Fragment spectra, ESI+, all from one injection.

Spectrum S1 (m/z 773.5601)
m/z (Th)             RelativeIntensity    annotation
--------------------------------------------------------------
57.0337              12                   C3H5O+
59.0493              100                  C3H7O+
99.0803              4                    C6H11O+
115.0752             9                    C6H11O2+
117.0908             39                   C6H13O2+
175.1326             13                   C9H19O3+
233.1743             4                    C12H25O4+
Call: Ion formula C39H81O14+; adduct and structure open. Class: Organooxygen compounds. Confidence 0.91. It comes off at 6.5 min.

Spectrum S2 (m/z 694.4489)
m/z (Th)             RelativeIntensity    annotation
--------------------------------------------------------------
57.0701              42                   C4H9+
71.0855              44                   C5H11+
85.1011              27                   C6H13+
89.0596              46                   C4H9O2+
109.1011             9                    C8H13+
124.9997             100                  C2H6O4P+
133.0859             26                   C6H13O3+
169.0259             41                   C4H10O5P+
177.1121             9                    C8H17O4+
213.0521             10                   C6H14O6P+
227.1276             9                    C12H19O4+
257.0783             9                    C8H18O7P+
677.4225             86                   C31H66O13P+
678.4261             19
Call: Ion C31H69NO13P+, likely [M+NH4]+ of C31H65O13P; structure open. Class: Organic phosphoric acids and derivatives. Confidence 0.94. It comes off at 6.6 min.
Structure candidates for C31H65O13P [M+NH4]+, most likely first: 30% CCCCCCCCCCCCCOCCOCCOCCOCCOCCOCCOCCOCCOCCOP(=O)(O)O; 70% other

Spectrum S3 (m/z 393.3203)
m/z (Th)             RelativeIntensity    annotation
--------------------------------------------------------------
57.0701              34                   C4H9+
71.0855              29                   C5H11+
73.0647              5                    C4H9O+
85.1011              26                   C6H13+
87.0439              5                    C4H7O2+
89.0596              100
97.1011              5                    C7H13+
130.0861             7
133.0858             48
149.0231             9
150.0267             5
177.1119             9
227.2002             43
239.1485             13                   C10H23O6+
Call: Level 3: related to the [M+H]+ ion of Laureth-5, CCCCCCCCCCCCOCCOCCOCCOCCOCCO, with -CH2 (-14.0157 Da). Formula C21H44O6, [M+H]+. The formula is firmer than the structure. It comes off at 6.9 min.

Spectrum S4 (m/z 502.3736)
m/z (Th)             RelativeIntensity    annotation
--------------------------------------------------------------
57.0701              21                   C4H9+
71.0855              45                   C5H11+
85.1011              28                   C6H13+
89.0596              100
121.0646             41                   C8H9O+
133.0858             69
147.0803             10                   C10H11O+
165.0908             33                   C10H13O2+
177.1120             20
209.1170             13                   C12H17O3+
247.2052             20                   C17H27O+
291.2314             29
359.2058             47                   C18H31O7+
485.3465             39                   C27H49O7+
Call: Ion formula C27H52NO7+; adduct and structure open. Class: Benzene and substituted derivatives. Confidence 1.00. It comes off at 7.1 min.

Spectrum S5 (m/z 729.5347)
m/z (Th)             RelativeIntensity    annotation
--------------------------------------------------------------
57.0701              39                   C4H9+
69.0699              6                    C5H9+
71.0855              42                   C5H11+
73.0647              9                    C4H9O+
85.1011              30                   C6H13+
87.0440              21                   C4H7O2+
89.0596              100                  C4H9O2+
97.1011              7                    C7H13+
117.0908             11                   C6H13O2+
125.0959             6                    C8H13O+
130.0861             7
133.0858             66                   C6H13O3+
177.1119             20                   C8H17O4+
227.1273             10                   C12H19O4+
Call: Ion formula C37H77O13+; adduct and structure open. Class: Organooxygen compounds. Confidence 0.99. It comes off at 7.2 min.

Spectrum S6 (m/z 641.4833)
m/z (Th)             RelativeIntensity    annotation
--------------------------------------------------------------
57.0701              42                   C4H9+
69.0699              6                    C5H9+
71.0855              45                   C5H11+
73.0647              7                    C4H9O+
83.0854              5                    C6H11+
85.1011              32                   C6H13+
87.0440              11                   C4H7O2+
89.0596              100                  C4H9O2+
97.1011              5                    C7H13+
117.0908             8                    C6H13O2+
130.0862             7
133.0858             63                   C6H13O3+
137.1323             5                    C10H17+
177.1119             19                   C8H17O4+
Call: Ion formula C33H69O11+; adduct and structure open. Class: Organooxygen compounds. Confidence 0.99. It comes off at 7.2 min.

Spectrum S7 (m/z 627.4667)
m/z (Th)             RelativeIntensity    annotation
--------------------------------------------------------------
57.0701              32                   C4H9+
71.0855              30                   C5H11+
73.0647              8                    C4H9O+
85.1011              22                   C6H13+
87.0440              11                   C4H7O2+
89.0596              100                  C4H9O2+
97.1011              6                    C7H13+
103.0389             12                   C4H7O3+
117.0908             8                    C6H13O2+
130.0862             8
133.0858             50                   C6H13O3+
177.1120             16                   C8H17O4+
Call: Ion formula C32H67O11+; adduct and structure open. Class: Organooxygen compounds. Confidence 0.98. It comes off at 7.2 min.

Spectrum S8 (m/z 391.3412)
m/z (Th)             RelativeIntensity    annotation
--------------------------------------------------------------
57.0701              42                   C4H9+
71.0855              50                   C5H11+
85.1011              26                   C6H13+
89.0596              100
107.0702             8                    C4H11O3+
130.0862             7
133.0858             39
149.0232             80
151.0963             6                    C6H15O4+
167.0336             11
177.1119             8
195.1226             29                   C8H19O5+
391.3414             9                    C22H47O5+ (precursor)
Call: Ion C22H47O5+, likely [M+H]+ of C22H46O5; structure open. Confidence 0.98. It comes off at 7.6 min.
Structure candidates for C22H46O5 [M+H]+, most likely first: 46% 2-[2-[2-(2-tetradecoxyethoxy)ethoxy]ethoxy]ethanol, CCCCCCCCCCCCCCOCCOCCOCCOCCO; 54% other

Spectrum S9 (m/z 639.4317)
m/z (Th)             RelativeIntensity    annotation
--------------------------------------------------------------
72.0807              11                   C4H10N+
86.0963              21                   C5H12N+
89.0596              9
100.1120             100                  C6H14N+
133.0859             5
146.1174             5                    C7H16NO2+
228.1592             16                   C12H22NO3+
285.2168             13                   C15H29N2O3+
299.2325             24                   C16H31N2O3+
327.2273             29                   C17H31N2O4+
458.3220             8                    C23H44N3O6+
611.4363             36                   C32H59N4O7+
612.4393             7
639.4332             23                   C33H59N4O8+ (precursor)
Call: Ion C33H59N4O8+, likely [M+H]+ of C33H58N4O8; structure open. Class: Peptidomimetics. Confidence 0.97. It comes off at 7.7 min.
Structure candidates for C33H58N4O8 [M+H]+, most likely first: 30% Sporidesmolide-I, CC(C)CC1N=C(O)C(C(C)C)N=C(O)C(C(C)C)OC(=O)C(CC(C)C)N(C)C(=O)C(C(C)C)N=C(O)C(C(C)C)OC1=O; 15% CC(C)CC1NC(=O)C(C(C)C)NC(=O)CC(C)COC(=O)C(CC(C)C)N(C)C(=O)C(C(C)C)NC(=O)C(C(C)C)OC1=O; 55% other

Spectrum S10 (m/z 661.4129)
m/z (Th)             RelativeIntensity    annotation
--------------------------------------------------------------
81.0698              3                    C6H9+
87.0440              3                    C4H7O2+
89.0596              10
95.0854              3                    C7H11+
133.0858             5
150.0524             3                    C6H9NNaO2+
222.1098             7                    C10H17NNaO3+
363.1884             3                    C17H28N2NaO5+
377.2042             7                    C18H30N2NaO5+
462.2573             4                    C22H37N3NaO6+
476.2725             12                   C23H39N3NaO6+
548.3298             3                    C27H47N3NaO7+
589.3563             14                   C29H50N4NaO7+
661.4133             100                  C33H58N4NaO8+ (precursor)
Call: Ion C33H58N4NaO8+, likely [M+Na]+ of C33H58N4O8; structure open. Class: Peptidomimetics. Another ion of the same compound would help confirm this. Confidence 0.92. It comes off at 7.7 min.

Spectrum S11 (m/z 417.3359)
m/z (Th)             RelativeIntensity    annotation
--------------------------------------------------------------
71.0855              31                   C5H11+
81.0698              48                   C6H9+
83.0854              28                   C6H11+
93.0698              29                   C7H9+
95.0854              69                   C7H11+
109.1010             28                   C8H13+
135.1166             29                   C10H15+
145.1010             27                   C11H13+
247.2417             39                   C18H31+
353.3196             27                   C26H41+
357.3146             29                   C25H41O+
381.3146             45                   C27H41O+
399.3251             83                   C27H43O2+
417.3364             100                  C27H45O3+ (precursor)
Call: Ion formula C27H45O3+; adduct and structure open. Confidence 1.00. It comes off at 7.9 min.

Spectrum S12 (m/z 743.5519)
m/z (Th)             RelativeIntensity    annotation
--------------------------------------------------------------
57.0701              30                   C4H9+
71.0855              30                   C5H11+
73.0647              11                   C4H9O+
83.0855              5                    C6H11+
85.1011              21                   C6H13+
87.0440              15                   C4H7O2+
89.0596              100                  C4H9O2+
97.1012              7                    C7H13+
117.0909             11                   C6H13O2+
130.0862             9
133.0858             50                   C6H13O3+
177.1120             16                   C8H17O4+
269.2475             5                    C17H33O2+
283.2629             7                    C18H35O2+
Call: Ion formula C38H79O13+; adduct and structure open. Class: Organooxygen compounds. Confidence 0.98. It comes off at 7.9 min.

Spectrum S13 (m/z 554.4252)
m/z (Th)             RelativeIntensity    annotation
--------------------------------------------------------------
57.0701              74                   C4H9+
59.0494              21                   C3H7O+
71.0855              81                   C5H11+
73.0647              13                   C4H9O+
85.1011              59                   C6H13+
87.0440              32                   C4H7O2+
89.0596              100                  C4H9O2+
97.1011              13                   C7H13+
99.1167              12                   C7H15+
103.0389             96                   C4H7O3+
103.0752             25                   C5H11O2+
117.0909             14                   C6H13O2+
133.0858             53                   C6H13O3+
177.1119             17                   C8H17O4+
Call: Ion C28H60NO9+, likely [M+NH4]+ of C28H56O9; structure open. Confidence 0.95. It comes off at 8.0 min.

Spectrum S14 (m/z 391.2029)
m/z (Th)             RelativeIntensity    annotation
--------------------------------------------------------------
57.0701              15                   C4H9+
71.0855              18                   C5H11+
85.1011              7                    C6H13+
89.0596              12
133.0858             4
149.0232             60
167.0336             8
251.0464             100                  C12H12O4P+
252.0498             8
Call: Level 3: C22H31O4P | [M+H]+ | Isodecyl diphenyl phosphate or isomer | CC(C)CCCCCCCOP(=O)(Oc1ccccc1)Oc1ccccc1. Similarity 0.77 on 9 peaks. It comes off at 8.2 min.

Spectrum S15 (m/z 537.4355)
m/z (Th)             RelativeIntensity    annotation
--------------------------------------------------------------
57.0701              28                   C4H9+
71.0855              30                   C5H11+
73.0648              6                    C4H9O+
83.0854              5                    C6H11+
85.1011              22                   C6H13+
87.0439              5                    C4H7O2+
89.0596              100
97.1011              6                    C7H13+
130.0861             8
133.0858             50
177.1120             13
283.2627             26                   C18H35O2+
327.2009             4                    C14H31O8+
Call: Ion C29H61O8+, likely [M+H]+ of C29H60O8; structure open. Class: Organooxygen compounds. Confidence 0.97. It comes off at 8.4 min.
Structure candidates for C29H60O8 [M+H]+, most likely first: 47% CCCCCCCCCCCCCCCOCCOCCOCCOCCOCCOCCOCCO; 4% CC(C)CCCC(C)CCCC(C)CCOCCOCCOCCOCCOCCOCCOCCO; 49% other

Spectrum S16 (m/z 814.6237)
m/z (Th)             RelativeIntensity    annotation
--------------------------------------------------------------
57.0701              9                    C4H9+
69.0699              18                   C5H9+
73.0647              8                    C4H9O+
81.0698              9                    C6H9+
83.0854              20                   C6H11+
87.0440              12                   C4H7O2+
89.0596              100                  C4H9O2+
95.0854              10                   C7H11+
97.1011              24                   C7H13+
109.1011             7                    C8H13+
111.1167             12                   C8H15+
117.0908             9                    C6H13O2+
133.0858             60                   C6H13O3+
177.1119             21                   C8H17O4+
Call: Ion C42H88NO13+, likely [M+NH4]+ of C42H84O13; structure open. Class: Organooxygen compounds. Confidence 0.97. It comes off at 8.7 min.
Structure candidates for C42H84O13 [M+NH4]+, most likely first: 14% CCCCCCCCC=CCCCCCCCCOCCOCCOCCOCCOCCOCCOCCOCCOCCOCCOCCOCCO (in silico); 86% other

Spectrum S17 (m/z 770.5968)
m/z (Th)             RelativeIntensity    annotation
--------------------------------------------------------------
57.0701              10                   C4H9+
69.0699              18                   C5H9+
71.0855              7                    C5H11+
73.0647              8                    C4H9O+
81.0698              9                    C6H9+
83.0854              20                   C6H11+
87.0440              11                   C4H7O2+
89.0596              100                  C4H9O2+
95.0854              11                   C7H11+
97.1011              22                   C7H13+
111.1167             13                   C8H15+
117.0909             8                    C6H13O2+
133.0858             57                   C6H13O3+
177.1119             22                   C8H17O4+
Call: Ion C40H84NO12+, likely [M+NH4]+ of C40H80O12; structure open. Class: Organooxygen compounds. Confidence 0.97. It comes off at 8.7 min.
Structure candidates for C40H80O12 [M+NH4]+, most likely first: 20% CCCCCCCCC=CCCCCCCCCOCCOCCOCCOCCOCCOCCOCCOCCOCCOCCOCCO (in silico); 80% other

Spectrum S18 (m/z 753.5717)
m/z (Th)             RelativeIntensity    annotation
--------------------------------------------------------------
57.0701              13                   C4H9+
59.0494              15                   C3H7O+
69.0699              18                   C5H9+
71.0856              12                   C5H11+
73.0648              18                   C4H9O+
81.0698              11                   C6H9+
83.0854              21                   C6H11+
87.0440              20                   C4H7O2+
89.0596              100                  C4H9O2+
95.0854              12                   C7H11+
97.1011              22                   C7H13+
111.1168             11                   C8H15+
133.0858             58                   C6H13O3+
177.1120             19                   C8H17O4+
Call: Ion formula C40H81O12+; adduct and structure open. Confidence 0.95. It comes off at 8.8 min.

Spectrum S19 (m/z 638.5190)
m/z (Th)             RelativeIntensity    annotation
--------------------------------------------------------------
57.0701              13                   C4H9+
69.0699              19                   C5H9+
71.0855              9                    C5H11+
81.0698              9                    C6H9+
83.0854              22                   C6H11+
87.0440              7                    C4H7O2+
89.0596              100
95.0854              11                   C7H11+
97.1011              26                   C7H13+
109.1011             7                    C8H13+
111.1167             14                   C8H15+
133.0857             64
177.1119             21
621.4927             9                    C34H69O9+
Call: Ion formula C34H72NO9+; adduct and structure open. Class: Organooxygen compounds. Confidence 0.98. It comes off at 8.8 min.

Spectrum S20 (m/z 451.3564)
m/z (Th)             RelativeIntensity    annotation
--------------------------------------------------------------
81.0698              32                   C6H9+
95.0854              66                   C7H11+
109.1010             50                   C8H13+
121.1010             30                   C9H13+
137.1323             31                   C10H17+
175.1480             33                   C13H19+
177.1635             33                   C13H21+
187.1479             78                   C14H19+
189.1636             34                   C14H21+
201.1635             100                  C15H21+
203.1792             50                   C15H23+
239.1790             36                   C18H23+
391.3354             91                   C29H43+
451.3575             82                   C31H47O2+ (precursor)
Call: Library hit: methyl betulonate; C31H48O3; [M+H-H2O]+; C=C(C)C1CCC2(C(=O)OC)CCC3(C)C(CCC4C5(C)CCC(=O)C(C)(C)C5CCC43C)C12. It comes off at 8.8 min.

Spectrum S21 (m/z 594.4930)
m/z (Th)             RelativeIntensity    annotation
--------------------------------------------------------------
57.0701              13                   C4H9+
69.0699              18                   C5H9+
71.0855              10                   C5H11+
81.0698              9                    C6H9+
83.0854              20                   C6H11+
89.0595              100
95.0854              10                   C7H11+
97.1010              24                   C7H13+
111.1166             14                   C8H15+
130.0861             8
133.0857             62
177.1119             21
327.2007             11                   C14H31O8+
577.4666             15                   C32H65O8+
Call: Ion formula C32H68NO8+; adduct and structure open. Class: Organooxygen compounds. Confidence 0.91. It comes off at 8.9 min.

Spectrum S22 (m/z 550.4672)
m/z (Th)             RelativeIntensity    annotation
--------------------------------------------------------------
57.0701              16                   C4H9+
69.0699              18                   C5H9+
71.0855              13                   C5H11+
73.0647              9                    C4H9O+
81.0698              9                    C6H9+
83.0854              21                   C6H11+
89.0596              100
95.0854              10                   C7H11+
97.1011              24                   C7H13+
111.1167             14                   C8H15+
133.0858             61
177.1119             21
283.1748             19                   C12H27O7+
533.4409             21                   C30H61O7+
Call: Ion formula C30H64NO7+; adduct and structure open. Class: Organooxygen compounds. Confidence 0.95. It comes off at 8.9 min.

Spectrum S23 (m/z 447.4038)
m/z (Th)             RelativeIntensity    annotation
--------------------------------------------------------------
57.0701              87                   C4H9+
59.0494              46                   C3H7O+
71.0855              100                  C5H11+
83.0854              4                    C6H11+
85.1011              63                   C6H13+
89.0596              9
97.1011              5                    C7H13+
99.1167              8                    C7H15+
113.1323             5                    C8H17+
117.0909             15                   C6H13O2+
Call: Ion C26H55O5+, likely [M+H]+ of C26H54O5; structure open. Confidence 0.97. It comes off at 9.5 min.
Structure candidates for C26H54O5 [M+H]+, most likely first: 16% CCCCCCCCCCCCCCOCC(C)OCC(C)OCC(C)OCC(C)O (in silico); 5% 2-[2-[2-(2-octadecoxyethoxy)ethoxy]ethoxy]ethanol, CCCCCCCCCCCCCCCCCCOCCOCCOCCOCCO; 79% other

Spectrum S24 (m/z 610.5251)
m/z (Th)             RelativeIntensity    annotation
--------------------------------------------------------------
57.0337              6                    C3H5O+
57.0701              100                  C4H9+
59.0493              72                   C3H7O+
71.0855              99                   C5H11+
85.1011              73                   C6H13+
89.0596              10
99.1167              13                   C7H15+
113.1322             7                    C8H17+
117.0908             29                   C6H13O2+
169.1948             10                   C12H25+
227.2365             19                   C15H31O+
283.2628             23                   C18H35O2+
285.2784             25                   C18H37O2+
311.2931             7                    C20H39O2+
Call: Ion C33H72NO8+, likely [M+NH4]+ of C33H68O8; structure open. Confidence 0.93. It comes off at 9.5 min.
Structure candidates for C33H68O8 [M+NH4]+, most likely first: 13% CCCCCCCCCCCCOCC(C)OCC(C)OCC(C)OCC(C)OCC(C)OCC(C)OCC(C)O (in silico); 4% CCCCCCCCCCCCOC(C)COC(C)COC(C)COC(C)COC(C)COC(C)COC(C)CO (in silico); 83% other

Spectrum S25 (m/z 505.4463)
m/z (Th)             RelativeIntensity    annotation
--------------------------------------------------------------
57.0338              5                    C3H5O+
57.0701              92                   C4H9+
59.0494              63                   C3H7O+
71.0855              100                  C5H11+
83.0855              4                    C6H11+
85.1011              69                   C6H13+
97.1011              6                    C7H13+
99.1168              8                    C7H15+
113.1324             4                    C8H17+
117.0909             23                   C6H13O2+
127.1481             4                    C9H19+
255.2681             4                    C17H35O+
313.3097             5                    C20H41O2+
Call: Ion C29H61O6+, likely [M+H]+ of C29H60O6; structure open. Confidence 0.99. It comes off at 9.7 min.
Structure candidates for C29H60O6 [M+H]+, most likely first: 19% CCCCCCCCCCCCCCOCC(C)OCC(C)OCC(C)OCC(C)OCC(C)O (in silico); 4% CCCCCCCCCCCCCCOC(C)COC(C)COC(C)COC(C)COC(C)CO (in silico); 77% other

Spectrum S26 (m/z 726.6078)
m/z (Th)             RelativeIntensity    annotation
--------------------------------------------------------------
57.0337              7                    C3H5O+
57.0701              100                  C4H9+
59.0494              64                   C3H7O+
71.0855              96                   C5H11+
85.1011              71                   C6H13+
89.0596              11
99.1167              13                   C7H15+
113.1324             8                    C8H17+
117.0909             28                   C6H13O2+
133.0857             7
169.1948             8                    C12H25+
175.1326             6                    C9H19O3+
227.2368             19                   C15H31O+
285.2784             24                   C18H37O2+
Call: Ion C39H84NO10+, likely [M+NH4]+ of C39H80O10; structure open. Class: Organooxygen compounds. Confidence 0.93. It comes off at 9.9 min.
Structure candidates for C39H80O10 [M+NH4]+, most likely first: 13% CCCCCCCCCCCCOCC(C)OCC(C)OCC(C)OCC(C)OCC(C)OCC(C)OCC(C)OCC(C)OCC(C)O (in silico); 10% CCCCCCCCCCCCOC(C)COC(C)COC(C)COC(C)COC(C)COC(C)COC(C)COC(C)COC(C)CO; 77% other

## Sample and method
Source given for the study: built environment
Acquired on: Q Exactive
Study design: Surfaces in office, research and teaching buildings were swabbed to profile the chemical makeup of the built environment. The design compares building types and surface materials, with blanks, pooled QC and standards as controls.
Extract: 50% ethanol
Setting: office building
Surface location: floor_addIfOfficeOrLab
Method: C18 positive ESI Q Exactive Plus
Material: linoleum surface swab
Title: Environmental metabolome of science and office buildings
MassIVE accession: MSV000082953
